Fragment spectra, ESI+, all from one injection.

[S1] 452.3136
95.0863 58 C7H11+
107.0856 53 C8H11+
110.0724 518 C5H8N3+
112.0884 60 C5H10N3+
156.0779 382 C6H10N3O2+
220.1718 76 C14H22NO+
283.2043 93 C15H27N2O3+
406.3078 346 C23H40N3O3+ (CH2O2 lost)
407.3047 80
452.3127 999 precursor
ID: Ion C24H42N3O5+, likely [M+H]+ of C24H41N3O5; structure open. (p = 0.78). tR 270 s.
Structure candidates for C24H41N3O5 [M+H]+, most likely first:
  12% O=C(O)CCCCCCCCCCCCCCCCC(=O)NC(Cc1cnc[nH]1)C(=O)O (in silico)
  88% none of these

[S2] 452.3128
95.0620 44
110.0722 514 C5H8N3+
112.0884 41 C5H10N3+
137.0609 109
156.0776 409 C6H10N3O2+
177.0560 39
406.3074 343 C23H40N3O3+ (CH2O2 lost)
407.3084 102
408.3193 58
452.3121 999 precursor
ID: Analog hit: FA 18:2 amide of histidine | [M+H]+ | delta +34.0055 | +H2O2. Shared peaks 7, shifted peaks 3. That gives C24H41N3O5 ([M+H]+). The scaffold is a hypothesis. tR 265 s.

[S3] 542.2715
187.1451 444 C9H19N2O2+
200.0926 352 C9H14NO4+
218.1030 429 C9H16NO5+
221.1295 324 C12H17N2O2+
265.1557 999 C14H21N2O3+
279.1710 655 C15H23N2O3+
293.1506 373 C15H21N2O4+
295.1661 743 C15H23N2O4+
313.1772 505 C15H25N2O5+
458.2290 426
ID: Ion C25H40N3O10+, likely [M+H]+ of C25H39N3O10; structure open. (p = 0.95). tR 195 s.
Structure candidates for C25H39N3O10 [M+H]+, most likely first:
  18% CC(C)CC(NC(=O)C(NCC(=O)C(O)C(O)C(O)CO)C(C)O)C(=O)NC(Cc1ccccc1)C(=O)O (in silico)
  3% CCC(C)C(NC(=O)C(NCC(=O)C(O)C(O)C(O)CO)C(C)O)C(=O)NC(Cc1ccccc1)C(=O)O (in silico)
  79% none of these

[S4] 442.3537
85.0299 736 C4H5O2+
109.1010 127 C8H13+
121.1024 94 C9H13+
123.0432 135
144.1022 137 C7H14NO2+
149.0971 183 C10H13O+
159.1180 109 C12H15+
161.1337 110 C12H17+
189.1291 134 C13H17O+
442.3544 999 precursor
ID: Fragments are those of a acylcarnitine. Mass fits CAR 18:1;O, C25H47NO5, as [M+H]+. tR 339 s.

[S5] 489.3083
86.0975 273 C5H12N+
116.0714 256 C5H10NO2+
120.0817 451 C8H10N+
121.0853 46
229.1556 138 C11H21N2O3+
233.1660 999 C14H21N2O+
234.1686 170
261.1605 423 C15H21N2O2+
262.1632 89
487.3507 79
ID: Ion C26H41N4O5+, likely [M+H]+ of C26H40N4O5; structure open. Class: Polypeptides. (p = 1.00). tR 238 s.

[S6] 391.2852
119.0865 233 C9H11+
133.1020 244 C10H13+
145.1024 227 C11H13+
147.1175 374 C11H15+
159.1177 531 C12H15+
161.1329 371 C12H17+
173.1333 324 C13H17+
337.2532 678 C24H33O+ (3 H2O lost)
355.2636 999 C24H35O2+ (2 H2O lost)
356.2666 260
ID: Ion C24H39O4+, likely [M+H]+ of C24H38O4; structure open. (p = 0.81). tR 297 s.
Structure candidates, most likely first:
  16% CC(CCC(=O)O)C1CCC2C3CC(=O)C4CC(O)CCC4(C)C3CCC12C as [M+H]+
  6% 3beta,7beta-Dihydroxychol-5-en-24-oic Acid, CC(CCC(=O)O)C1CCC2C3C(O)C=C4CC(O)CCC4(C)C3CCC12C as [M+H]+
  4% Muricholic acid, CC(CCC(=O)O)C1CCC2C3C(O)C(O)C4CC(O)CCC4(C)C3CCC12C as [M+H-H2O]+
  4% 12alpha-hydroxy-3-oxo-5beta-cholan-24-oate, CC(CCC(=O)O)C1CCC2C3CCC4CC(=O)CCC4(C)C3CC(O)C12C as [M+H]+
  70% none of these

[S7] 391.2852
133.1018 213 C10H13+
135.1178 261 C10H15+
147.1176 362 C11H15+
159.1175 663 C12H15+
161.1332 383 C12H17+
173.1333 246 C13H17+
199.1490 219 C15H19+
213.1650 209 C16H21+
355.2638 999 C24H35O2+ (2 H2O lost)
356.2671 260
ID: Ion C24H39O4+, likely [M+H]+ of C24H38O4; structure open. Class: Steroids and steroid derivatives. (p = 0.81). tR 296 s.
Structure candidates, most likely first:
  16% CC(CCC(=O)O)C1CCC2C3CC(=O)C4CC(O)CCC4(C)C3CCC12C as [M+H]+
  6% 3beta,7beta-Dihydroxychol-5-en-24-oic Acid, CC(CCC(=O)O)C1CCC2C3C(O)C=C4CC(O)CCC4(C)C3CCC12C as [M+H]+
  4% Muricholic acid, CC(CCC(=O)O)C1CCC2C3C(O)C(O)C4CC(O)CCC4(C)C3CCC12C as [M+H-H2O]+
  4% 12alpha-hydroxy-3-oxo-5beta-cholan-24-oate, CC(CCC(=O)O)C1CCC2C3CCC4CC(=O)CCC4(C)C3CC(O)C12C as [M+H]+
  70% none of these

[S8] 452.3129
95.0615 42 C5H7N2+
110.0726 403 C5H8N3+
111.0747 32
112.0879 37 C5H10N3+
156.0777 332 C6H10N3O2+
159.1175 31 C12H15+
406.3065 309
407.3078 69
408.3210 52
452.3120 999 precursor
ID: Ion C24H42N3O5+, likely [M+H]+ of C24H41N3O5; structure open. (p = 0.92). tR 272 s.
Structure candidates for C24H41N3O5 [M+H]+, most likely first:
  12% O=C(O)CCCCCCCCCCCCCCCCC(=O)NC(Cc1cnc[nH]1)C(=O)O (in silico)
  4% O=C(CCCCCCCC1OC1CCCCCCCCO)NC(Cc1cnc[nH]1)C(=O)O (in silico)
  84% none of these

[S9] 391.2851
105.0709 195 C8H9+
133.1022 283 C10H13+
145.1021 220 C11H13+
147.1178 220 C11H15+
159.1176 743 C12H15+
161.1333 220 C12H17+
199.1491 210 C15H19+
337.2532 238 C24H33O+ (3 H2O lost)
355.2638 999 C24H35O2+ (2 H2O lost)
356.2675 260
ID: cholic acid, CC(CCC(=O)O)C1CCC2C3C(O)CC4CC(O)CCC4(C)C3CC(O)C12C or a close isomer (C24H40O5, [M+H-H2O]+). (p = 0.95). tR 304 s.
Structure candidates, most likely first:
  16% 3alpha,12alpha-Dihydroxy-5beta-chol-8-en-24-oic Acid, CC(CCC(=O)O)C1CCC2C3=C(CC(O)C21C)C1(C)CCC(O)CC1CC3 as [M+H]+
  10% cholic acid, CC(CCC(=O)O)C1CCC2C3C(O)CC4CC(O)CCC4(C)C3CC(O)C12C as [M+H-H2O]+
  3% avicholic acid, CC(CCC(=O)O)C1C(O)CC2C3C(O)CC4CC(O)CCC4(C)C3CCC21C as [M+H-H2O]+
  71% none of these

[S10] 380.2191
74.0610 39
86.0975 218 C5H12N+
101.0720 106 C4H9N2O+
120.0815 72 C8H10N+
124.1126 34
142.1233 203 C8H16NO+
143.1194 61 C7H15N2O+
169.1338 34
187.1448 999 C9H19N2O2+
188.1488 87
ID: Ion C19H30N3O5+, likely [M+H]+ of C19H29N3O5; structure open. (p = 0.99). tR 200 s.
Structure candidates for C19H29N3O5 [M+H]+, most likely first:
  44% Thr-Ile-Phe, CCC(C)C(NC(=O)C(N)C(C)O)C(=O)NC(Cc1ccccc1)C(=O)O
  7% Thr-Leu-Phe, CC(C)CC(NC(=O)C(N)C(C)O)C(=O)NC(Cc1ccccc1)C(=O)O
  49% none of these

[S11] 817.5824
159.1176 51 C12H15+
319.2430 28
337.2538 110 C24H33O+
338.2568 28
355.2641 999 C24H35O2+
356.2674 273
357.2704 33
373.2744 594 C24H37O3+
374.2780 166
391.2845 33
ID: Best ion formula, uncertain: C48H81O10+. (p = 0.72). tR 295 s.
Structure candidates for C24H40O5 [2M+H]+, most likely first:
  30% cholic acid, CC(CCC(=O)O)C1CCC2C3C(O)CC4CC(O)CCC4(C)C3CC(O)C12C
  70% none of these

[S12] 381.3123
135.0810 182 C9H11O+
151.0760 543 C9H11O2+
163.0758 470 C10H11O2+
175.1123 204 C12H15O+
247.2073 209 C17H27O+
275.2010 370
292.2282 346 C18H30NO2+ (C4H11NO lost)
346.2748 999 C22H36NO2+ (H2O + NH3 lost)
347.2795 253
363.3027 981 C22H39N2O2+ (H2O lost)
ID: Best ion formula, uncertain: C22H41N2O3+. (p = 0.55). tR 313 s.

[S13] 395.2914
147.0813 532 C10H11O+
151.0763 421 C9H11O2+
163.0759 607 C10H11O2+
175.0767 432 C11H11O2+
245.1907 654 C17H25O+
273.1855 542
330.2439 992 C21H32NO2+ (CH7NO2 lost)
359.2696 999 C22H35N2O2+ (2 H2O lost)
360.2583 524
377.2809 962 C22H37N2O3+ (H2O lost)
ID: Ion C22H39N2O4+, likely [M+H]+ of C22H38N2O4; structure open. (p = 0.77). tR 292 s.

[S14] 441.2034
89.0391 33
117.0342 72 C8H5O+
145.0295 318 C9H5O2+
146.0327 30
149.0619 35
177.0554 999 C10H9O3+
178.0586 116
265.1560 75 C14H21N2O3+
323.0905 50
439.1745 38
ID: Formula C24H28N2O6, ion [M+H]+. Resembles Diferuloyl putrescine (COc1cc(C=CC(=O)NCCCCNC(=O)C=Cc2ccc(O)c(OC)c2)ccc1O) but not peak for peak; possibly an isomer. tR 256 s.

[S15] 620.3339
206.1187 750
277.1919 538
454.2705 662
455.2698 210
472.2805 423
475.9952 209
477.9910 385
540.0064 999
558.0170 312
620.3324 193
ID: Unassigned. tR 261 s.

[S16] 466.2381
86.0971 217 C5H12N+
112.0767 162 C6H10NO+
124.1131 196 C8H14N+
160.0799 138 C7H14NOS+
169.1342 260 C9H17N2O+
181.1340 592 C10H17N2O+
225.1606 999 C12H21N2O2+
226.1635 171
253.1556 119 C13H21N2O3+
279.1705 141 C15H23N2O3+
ID: Ion C23H36N3O5S+, likely [M+H]+ of C23H35N3O5S; structure open. (p = 0.91). tR 285 s.

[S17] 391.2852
133.1024 296 C10H13+
145.1016 242 C11H13+
147.1180 318 C11H15+
159.1180 685 C12H15+
161.1339 293 C12H17+
199.1496 290 C15H19+
337.2530 275 C24H33O+ (3 H2O lost)
355.2642 999 C24H35O2+ (2 H2O lost)
356.2672 269
373.2748 335 C24H37O3+ (H2O lost)
ID: Ion C24H39O4+, likely [M+H]+ of C24H38O4; structure open. (p = 0.80). tR 336 s.
Structure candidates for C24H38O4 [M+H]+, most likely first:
  9% CC(CCC(=O)O)C1CCC2C3CC(=O)C4CC(O)CCC4(C)C3CCC12C
  5% 3beta,7beta-Dihydroxychol-5-en-24-oic Acid, CC(CCC(=O)O)C1CCC2C3C(O)C=C4CC(O)CCC4(C)C3CCC12C
  86% none of these

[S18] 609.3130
116.0717 275 C5H10NO2+
120.0822 189 C8H10N+
206.1035 999 C8H16NO5+
263.1403 650 C14H19N2O3+
265.1557 411 C14H21N2O3+
283.1655 235 C14H23N2O4+
293.1506 279 C15H21N2O4+
301.1768 168 C14H25N2O5+
319.1856 500
347.1819 258 C15H27N2O7+
ID: Ion C29H45N4O10+, likely [M+H]+ of C29H44N4O10; structure open. Class: Carboxylic acids and derivatives. (p = 0.91). tR 213 s.

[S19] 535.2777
86.0977 167 C5H12N+
116.0718 463 C5H10NO2+
120.0819 387 C8H10N+
132.0666 585 C5H10NO3+
225.1612 305 C12H21N2O2+
245.1510 999 C11H21N2O4+
246.1540 124
253.1559 166 C13H21N2O3+
263.1399 551 C14H19N2O3+
273.1454 338 C12H21N2O5+
ID: Ion C26H39N4O8+, likely [M+H]+ of C26H38N4O8; structure open. (p = 0.93). tR 216 s.

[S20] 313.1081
107.0501 561 C7H7O+
173.0604 226 C11H9O2+
221.0976 449 C16H13O+ (C2H4O4 lost)
225.0921 659 C15H13O2+ (C3H4O3 lost)
231.0817 228 C17H11O+ (CH6O4 lost)
249.0921 794 C17H13O2+ (CH2O2 + H2O lost)
253.0875 225 C16H13O3+ (C2H4O2 lost)
267.1021 999 C17H15O3+ (CH2O2 lost)
277.0861 518 C18H13O3+ (2 H2O lost)
295.0969 401 C18H15O4+ (H2O lost)
ID: Ion formula C18H17O5+; adduct and structure open. (p = 1.00). tR 229 s.

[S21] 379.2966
147.0814 405 C10H11O+
151.0761 236 C9H11O2+
163.0760 392 C10H11O2+
175.0764 353 C11H11O2+
175.1129 230 C12H15O+
245.1907 360 C17H25O+
273.1857 384
344.2594 999 C22H34NO2+ (H2O + NH3 lost)
345.2622 215
361.2855 839 C22H37N2O2+ (H2O lost)
ID: Best ion formula, uncertain: C22H39N2O3+. (p = 0.54). tR 297 s.

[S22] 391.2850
107.0864 221 C8H11+
133.1019 341 C10H13+
145.1021 275 C11H13+
147.1176 485 C11H15+
159.1172 315 C12H15+
161.1334 460 C12H17+
207.1385 233 C13H19O2+
213.1649 367 C16H21+
355.2639 999 C24H35O2+ (2 H2O lost)
356.2661 276
ID: Ion C24H39O4+, likely [M+H]+ of C24H38O4; structure open. (p = 0.78). tR 318 s.
Structure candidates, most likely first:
  16% CC(CCC(=O)O)C1CCC2C3CC(=O)C4CC(O)CCC4(C)C3CCC12C as [M+H]+
  6% 3beta,7beta-Dihydroxychol-5-en-24-oic Acid, CC(CCC(=O)O)C1CCC2C3C(O)C=C4CC(O)CCC4(C)C3CCC12C as [M+H]+
  4% Muricholic acid, CC(CCC(=O)O)C1CCC2C3C(O)C(O)C4CC(O)CCC4(C)C3CCC12C as [M+H-H2O]+
  4% 12alpha-hydroxy-3-oxo-5beta-cholan-24-oate, CC(CCC(=O)O)C1CCC2C3CCC4CC(=O)CCC4(C)C3CC(O)C12C as [M+H]+
  70% none of these

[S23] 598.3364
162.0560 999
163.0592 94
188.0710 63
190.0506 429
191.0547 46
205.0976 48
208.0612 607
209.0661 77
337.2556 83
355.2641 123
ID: No confident match or formula. tR 337 s.

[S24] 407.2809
133.1021 579 C10H13+
135.1176 570 C10H15+
145.1023 726 C11H13+
147.1181 751 C11H15+
159.1183 999 C12H15+
161.1326 587 C12H17+
341.2495 751
353.2475 694
355.2644 692
387.2544 517
ID: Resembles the [M+H-2H2O]+ spectrum of 1beta,3alpha,7alpha-Trihydroxy-5beta-cholan-24-oic Acid (CC(CCC(=O)O)C1CCC2C3C(O)CC4CC(O)CC(O)C4(C)C3CCC12C, m/z 373.2737); the precursor differs by +H2O2. 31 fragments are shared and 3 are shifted. That gives C24H39O5+. The formula is firmer than the structure. tR 312 s.

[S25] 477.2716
86.0982 54
101.0720 45 C4H9N2O+
116.0715 299 C5H10NO2+
120.0819 375 C8H10N+
142.1237 56 C8H16NO+
187.1451 999 C9H19N2O2+
188.1481 107
215.1398 261 C10H19N2O3+
263.1396 274 C14H19N2O3+
264.1429 41
ID: Ion C24H37N4O6+, likely [M+H]+ of C24H36N4O6; structure open. (p = 0.99). tR 215 s.
Structure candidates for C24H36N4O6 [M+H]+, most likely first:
  13% CCC(C)C(NC(=O)C(N)C(C)O)C(=O)NC(Cc1ccccc1)C(=O)N1CCCC1C(=O)O (in silico)
  8% CC(C)CC(NC(=O)C(N)C(C)O)C(=O)NC(Cc1ccccc1)C(=O)N1CCCC1C(=O)O (in silico)
  79% none of these

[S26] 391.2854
133.1023 336 C10H13+
145.1023 233 C11H13+
147.1177 266 C11H15+
159.1177 717 C12H15+
161.1333 296 C12H17+
173.1332 231 C13H17+
199.1494 210 C15H19+
337.2534 321 C24H33O+ (3 H2O lost)
355.2639 999 C24H35O2+ (2 H2O lost)
356.2669 267
ID: Ion C24H39O4+, likely [M+H]+ of C24H38O4; structure open. (p = 0.81). tR 306 s.
Structure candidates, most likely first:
  16% CC(CCC(=O)O)C1CCC2C3CC(=O)C4CC(O)CCC4(C)C3CCC12C as [M+H]+
  6% 3beta,7beta-Dihydroxychol-5-en-24-oic Acid, CC(CCC(=O)O)C1CCC2C3C(O)C=C4CC(O)CCC4(C)C3CCC12C as [M+H]+
  4% Muricholic acid, CC(CCC(=O)O)C1CCC2C3C(O)C(O)C4CC(O)CCC4(C)C3CCC12C as [M+H-H2O]+
  4% 12alpha-hydroxy-3-oxo-5beta-cholan-24-oate, CC(CCC(=O)O)C1CCC2C3CCC4CC(=O)CCC4(C)C3CC(O)C12C as [M+H]+
  70% none of these

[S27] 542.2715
187.1449 595 C9H19N2O2+
218.1035 545 C9H16NO5+
251.1397 446 C13H19N2O3+
265.1555 999 C14H21N2O3+
279.1348 441 C14H19N2O4+
279.1709 732 C15H23N2O3+
295.1659 944 C15H23N2O4+
313.1762 795 C15H25N2O5+
331.1867 431 C15H27N2O6+
458.2288 482 C21H34N2O9+•
ID: Ion C25H40N3O10+, likely [M+H]+ of C25H39N3O10; structure open. (p = 0.95). tR 194 s.
Structure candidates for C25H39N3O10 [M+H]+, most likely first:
  18% CC(C)CC(NC(=O)C(NCC(=O)C(O)C(O)C(O)CO)C(C)O)C(=O)NC(Cc1ccccc1)C(=O)O (in silico)
  3% CCC(C)C(NC(=O)C(NCC(=O)C(O)C(O)C(O)CO)C(C)O)C(=O)NC(Cc1ccccc1)C(=O)O (in silico)
  79% none of these

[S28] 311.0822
92.0505 204 C6H6N+
108.0452 491 C6H6NO+
154.0622 102 C6H8N3O2+
156.0126 397 C6H6NO2S+
156.0775 999 C6H10N3O2+
157.0797 94
173.0597 90
218.0237 86 C6H8N3O4S+ (C6H7N lost)
245.1032 114
311.0822 138 precursor
ID: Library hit: Sulfadimethoxine; C12H14N4O4S; [M+H]+; N(c1cc(OC)nc(OC)n1)S(=O)(=O)c1ccc(N)cc1. Could also be Sulfadoxine (COc1ncnc(NS(=O)(=O)c2ccc(N)cc2)c1OC). tR 242 s.

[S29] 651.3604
264.1242 577 C14H18NO4+
311.1769 500 C19H23N2O2+
339.1713 403 C20H23N2O3+
341.1870 713 C20H25N2O3+
359.1980 999 C20H27N2O4+
369.1820 510 C21H25N2O4+
377.2082 375 C20H29N2O5+
387.1925 662 C21H27N2O5+
452.2554 314 C23H36N2O7+•
482.2657 372 C24H38N2O8+•
ID: Ion C32H51N4O10+, likely [M+H]+ of C32H50N4O10; structure open. (p = 0.94). tR 233 s.
Structure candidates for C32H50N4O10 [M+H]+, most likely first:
  18% CC(C)CC(NC(=O)C(Cc1ccccc1)NCC(=O)C(O)C(O)C(O)CO)C(=O)NC(CC(C)C)C(=O)N1CCCC1C(=O)O (in silico)
  82% none of these

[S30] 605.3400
116.0718 407 C5H10NO2+
229.1561 516 C11H21N2O3+
265.1554 547 C14H21N2O3+
279.1355 570 C14H19N2O4+
293.1509 512 C15H21N2O4+
295.1665 849 C15H23N2O4+
313.1768 999 C15H25N2O5+
323.1612 844 C16H23N2O5+
331.1878 740 C15H27N2O6+
341.1721 594 C16H25N2O6+
ID: Ion C27H49N4O11+, likely [M+H]+ of C27H48N4O11; structure open. Class: Carboxylic acids and derivatives. (p = 0.91). tR 198 s.

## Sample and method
Organism or sample type: Mus musculus
MS platform: maXis
Preparation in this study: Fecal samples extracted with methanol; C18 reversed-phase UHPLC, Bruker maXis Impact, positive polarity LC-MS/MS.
Run details: material: feces; extract: methanol; method: C18 RP-UHPLC, positive mode, maXis Impact
Data set: SEED Mouse Fecal
MassIVE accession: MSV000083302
